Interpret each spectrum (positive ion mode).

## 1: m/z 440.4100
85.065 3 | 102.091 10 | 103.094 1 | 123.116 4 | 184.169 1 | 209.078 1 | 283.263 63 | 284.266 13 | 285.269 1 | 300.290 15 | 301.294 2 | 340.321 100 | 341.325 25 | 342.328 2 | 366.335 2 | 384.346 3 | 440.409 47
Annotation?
C27H54NO3+; most likely C27H53NO3 as [M+H]+. No structure assigned. tR 311 s.
Structure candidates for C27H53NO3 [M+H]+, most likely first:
- 20% CCCCCCCCCCCCCCCC(=O)OCCN1C(C)(C)CC(O)CC1(C)C (in silico)
- 80% not listed
Fragment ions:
- 440.409 C27H54NO3+ precursor
- 340.321 C21H42NO2+
- 300.290 C18H38NO2+
- 283.263 C18H35O2+
- 102.091 C5H12NO+

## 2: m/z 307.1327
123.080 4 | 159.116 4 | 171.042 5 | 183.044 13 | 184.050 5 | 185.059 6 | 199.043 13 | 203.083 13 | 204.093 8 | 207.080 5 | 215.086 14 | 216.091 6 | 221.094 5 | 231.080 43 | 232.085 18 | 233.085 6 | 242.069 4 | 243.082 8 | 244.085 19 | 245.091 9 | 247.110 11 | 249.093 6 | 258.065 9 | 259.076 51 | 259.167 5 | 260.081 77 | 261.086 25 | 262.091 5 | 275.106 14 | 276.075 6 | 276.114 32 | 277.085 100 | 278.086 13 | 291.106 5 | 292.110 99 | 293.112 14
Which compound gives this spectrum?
C20H19O3+; most likely C20H18O3 as [M+H]+. No structure assigned. tR 292 s.
Fragment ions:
- 292.110 C19H16O3+•
- 277.085 C18H13O3+ loss of C2H6
- 276.114 C19H16O2+•
- 275.106 C19H15O2+ loss of CH4O
- 260.081 C18H12O2+•
- 247.110 C18H15O+ loss of C2H4O2
- 244.085 C18H12O+•
- 231.080 C17H11O+ loss of C3H8O2
- 221.094 C16H13O+ loss of C4H6O2
- 215.086 C17H11+ loss of C3H8O3
- 207.080 C15H11O+
- 203.083 C16H11+
- 185.059 C12H9O2+
- 171.042 C11H7O2+
- 159.116 C12H15+
- 123.080 C8H11O+

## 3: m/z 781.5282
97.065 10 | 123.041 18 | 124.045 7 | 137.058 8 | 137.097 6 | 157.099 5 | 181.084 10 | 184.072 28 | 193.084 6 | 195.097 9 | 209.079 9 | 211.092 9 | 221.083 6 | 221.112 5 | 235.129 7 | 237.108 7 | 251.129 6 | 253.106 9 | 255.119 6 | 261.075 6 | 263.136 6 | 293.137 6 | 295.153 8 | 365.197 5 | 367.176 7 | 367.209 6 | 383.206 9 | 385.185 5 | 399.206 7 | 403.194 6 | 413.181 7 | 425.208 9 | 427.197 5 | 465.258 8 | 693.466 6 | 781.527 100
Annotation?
Unassigned. tR 333 s.

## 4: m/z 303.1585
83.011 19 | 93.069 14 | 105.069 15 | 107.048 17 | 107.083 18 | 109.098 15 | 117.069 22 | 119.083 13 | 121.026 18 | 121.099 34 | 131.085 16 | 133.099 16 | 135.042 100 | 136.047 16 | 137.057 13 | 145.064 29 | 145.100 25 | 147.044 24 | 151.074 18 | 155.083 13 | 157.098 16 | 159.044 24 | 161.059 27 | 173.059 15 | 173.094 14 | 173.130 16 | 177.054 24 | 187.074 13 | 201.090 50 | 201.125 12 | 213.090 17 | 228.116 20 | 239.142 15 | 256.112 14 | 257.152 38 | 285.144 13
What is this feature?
Composition C18H23O4+; not identified further. tR 281 s.
Fragment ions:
- 257.152 C17H21O2+ loss of CH2O2
- 239.142 C17H19O+ loss of CH2O2 + H2O
- 213.090 C14H13O2+ loss of C4H10O2
- 201.090 C13H13O2+
- 187.074 C12H11O2+
- 177.054 C10H9O3+
- 173.130 C13H17+
- 173.094 C12H13O+
- 173.059 C11H9O2+
- 161.059 C10H9O2+
- 151.074 C9H11O2+
- 147.044 C9H7O2+
- 145.100 C11H13+
- 145.064 C10H9O+
- 135.042 C8H7O2+
- 133.099 C10H13+
- 131.085 C10H11+
- 121.099 C9H13+
- 117.069 C9H9+
- 107.048 C7H7O+
- 105.069 C8H9+
- 93.069 C7H9+
- 83.011 C4H3O2+

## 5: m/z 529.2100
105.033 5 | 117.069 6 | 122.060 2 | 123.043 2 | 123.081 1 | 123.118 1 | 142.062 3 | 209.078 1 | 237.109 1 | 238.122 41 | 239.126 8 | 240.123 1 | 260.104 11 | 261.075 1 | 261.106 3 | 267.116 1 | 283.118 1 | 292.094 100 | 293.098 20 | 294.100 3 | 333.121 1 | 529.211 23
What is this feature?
Tentative: Asperphenamate (C32H30N2O4, [M+Na]+), O=C(NC(COC(=O)C(Cc1ccccc1)NC(=O)c1ccccc1)Cc1ccccc1)c1ccccc1, or a close isomer. Class: Carboxylic acids and derivatives. tR 298 s.
Fragment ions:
- 529.211 C32H30N2NaO4+ precursor
- 238.122 C16H16NO+
- 122.060 C7H8NO+
- 117.069 C9H9+
- 105.033 C7H5O+

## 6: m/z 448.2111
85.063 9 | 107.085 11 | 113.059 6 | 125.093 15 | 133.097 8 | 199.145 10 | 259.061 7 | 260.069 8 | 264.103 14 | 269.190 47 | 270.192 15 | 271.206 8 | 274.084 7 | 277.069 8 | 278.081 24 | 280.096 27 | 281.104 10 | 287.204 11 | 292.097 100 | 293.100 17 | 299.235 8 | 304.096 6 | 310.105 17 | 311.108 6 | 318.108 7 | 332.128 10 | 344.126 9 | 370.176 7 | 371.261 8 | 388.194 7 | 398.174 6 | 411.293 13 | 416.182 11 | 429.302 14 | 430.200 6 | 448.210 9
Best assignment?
Composition C27H30NO5+; not identified further. Likely class: Quinolines and derivatives. tR 290 s.
Structure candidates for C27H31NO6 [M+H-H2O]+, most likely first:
- 7% COc1ccc(C2(O)c3c(ccc(C=CC(C)=CCC4OC4(C)C)c3O)NC(=O)C2OC)cc1
- 5% Aspoquinolone B, COc1ccc(C2(O)c3c(ccc(C=CC4(C)OC(C)(C)C5CC54)c3O)NC(=O)C2OC)cc1
- 5% Pesimquinolone H, C=C(C)C1CCC(C)(C=Cc2ccc3c(c2O)C(O)(c2ccc(OC)cc2)C(OC)C(=O)N3)O1
- 83% not listed
Fragment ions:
- 448.210 C27H30NO5+ precursor
- 430.200 C27H28NO4+ loss of H2O
- 416.182 C26H26NO4+ loss of CH4O
- 398.174 C26H24NO3+ loss of CH6O2
- 370.176 C25H24NO2+ loss of C2H6O3
- 344.126 C22H18NO3+
- 332.128 C21H18NO3+
- 310.105 C18H16NO4+
- 304.096 C19H14NO3+
- 292.097 C18H14NO3+
- 281.104 C17H15NO3+•
- 280.096 C17H14NO3+
- 278.081 C17H12NO3+
- 274.084 C18H12NO2+
- 269.190 C19H25O+
- 260.069 C17H10NO2+
- 113.059 C6H9O2+
- 107.085 C8H11+
- 85.063 C5H9O+

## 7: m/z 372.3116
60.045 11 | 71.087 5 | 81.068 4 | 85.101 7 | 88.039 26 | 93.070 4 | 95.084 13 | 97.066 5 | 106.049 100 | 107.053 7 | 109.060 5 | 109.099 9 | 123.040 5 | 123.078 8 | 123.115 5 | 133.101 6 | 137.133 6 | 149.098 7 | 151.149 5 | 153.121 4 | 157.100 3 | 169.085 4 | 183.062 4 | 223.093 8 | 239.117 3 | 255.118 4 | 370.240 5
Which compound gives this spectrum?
Composition C21H42NO4+; not identified further. Likely class: Carboxylic acids and derivatives. tR 356 s.
Fragment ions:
- 133.101 C10H13+
- 123.115 C9H15+
- 109.099 C8H13+
- 106.049 C3H8NO3+
- 95.084 C7H11+
- 88.039 C3H6NO2+
- 85.101 C6H13+
- 60.045 C2H6NO+

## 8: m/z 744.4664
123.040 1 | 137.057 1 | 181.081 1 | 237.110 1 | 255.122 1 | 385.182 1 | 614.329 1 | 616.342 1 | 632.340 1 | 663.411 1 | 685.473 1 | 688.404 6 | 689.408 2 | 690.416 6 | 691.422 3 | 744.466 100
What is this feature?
Unassigned. tR 405 s.

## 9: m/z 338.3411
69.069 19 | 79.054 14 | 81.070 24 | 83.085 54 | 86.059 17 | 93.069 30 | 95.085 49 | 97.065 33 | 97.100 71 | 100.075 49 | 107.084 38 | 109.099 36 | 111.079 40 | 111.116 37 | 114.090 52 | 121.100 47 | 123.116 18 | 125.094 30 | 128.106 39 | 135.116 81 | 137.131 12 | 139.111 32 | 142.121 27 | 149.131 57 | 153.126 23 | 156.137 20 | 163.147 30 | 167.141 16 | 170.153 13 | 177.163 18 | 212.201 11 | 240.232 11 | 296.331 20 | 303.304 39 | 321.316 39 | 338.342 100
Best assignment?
Composition C22H44NO+; not identified further. Likely class: Fatty Acyls. tR 408 s.
Fragment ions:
- 338.342 C22H44NO+ precursor
- 303.304 C22H39+ loss of H2O + NH3
- 296.331 C20H42N+ loss of C2H2O
- 240.232 C15H30NO+ loss of C7H14
- 177.163 C13H21+
- 170.153 C10H20NO+
- 167.141 C11H19O+
- 163.147 C12H19+
- 156.137 C9H18NO+
- 153.126 C10H17O+
- 149.131 C11H17+
- 142.121 C8H16NO+
- 139.111 C9H15O+
- 137.131 C10H17+
- 135.116 C10H15+
- 128.106 C7H14NO+
- 125.094 C8H13O+
- 123.116 C9H15+
- 121.100 C9H13+
- 114.090 C6H12NO+
- 111.116 C8H15+
- 111.079 C7H11O+
- 109.099 C8H13+
- 107.084 C8H11+
- 100.075 C5H10NO+
- 97.100 C7H13+
- 97.065 C6H9O+
- 95.085 C7H11+
- 93.069 C7H9+
- 86.059 C4H8NO+
- 83.085 C6H11+
- 81.070 C6H9+
- 79.054 C6H7+
- 69.069 C5H9+

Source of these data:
Organism: Atrocalyx asturiensis
Instrument: impact HD
Preparation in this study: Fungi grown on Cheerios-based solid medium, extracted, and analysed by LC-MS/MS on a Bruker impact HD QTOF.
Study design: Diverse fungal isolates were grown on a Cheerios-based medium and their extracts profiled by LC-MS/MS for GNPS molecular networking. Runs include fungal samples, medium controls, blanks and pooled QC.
Medium: Cheerios-based medium
Material: fungal culture extract
Dataset: Metabolomic fungi samples grown on a Cheerios-based medium UPDATED
MassIVE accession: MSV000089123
